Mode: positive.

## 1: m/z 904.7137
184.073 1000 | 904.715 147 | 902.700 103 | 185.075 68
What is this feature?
Likely formula C54H98NO7P ([M+H]+, ion C54H99NO7P+). (p = 0.90). RT 9.2 min.

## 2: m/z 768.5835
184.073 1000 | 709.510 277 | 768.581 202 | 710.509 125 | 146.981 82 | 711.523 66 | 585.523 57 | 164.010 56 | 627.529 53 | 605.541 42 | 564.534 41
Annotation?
Ion C42H84NNaO7P+; neutral C42H84NO7P, RDBE 2; structure open. RT 12.5 min.

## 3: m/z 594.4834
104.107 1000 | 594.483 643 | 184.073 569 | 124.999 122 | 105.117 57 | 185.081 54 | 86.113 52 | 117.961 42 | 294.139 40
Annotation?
Likely formula C32H68NO6P ([M+H]+, ion C32H69NO6P+). (p = 0.96). RT 9.2 min.

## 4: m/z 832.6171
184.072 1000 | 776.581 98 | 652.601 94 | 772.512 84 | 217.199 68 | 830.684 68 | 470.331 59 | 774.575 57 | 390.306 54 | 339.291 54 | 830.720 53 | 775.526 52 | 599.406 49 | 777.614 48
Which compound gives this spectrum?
Precursor ion composition C49H87NO7P+; no structure assigned. RT 11.8 min.

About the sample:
Source: Homo sapiens
Instrument: maXis
Study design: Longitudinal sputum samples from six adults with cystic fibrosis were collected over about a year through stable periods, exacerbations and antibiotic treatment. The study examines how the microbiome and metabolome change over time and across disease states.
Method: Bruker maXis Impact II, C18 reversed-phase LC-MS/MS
Clinical group: cystic fibrosis
Extract: ethyl acetate and methanol
Material: sputum
Title: Longitudinal CF Sputum Samples
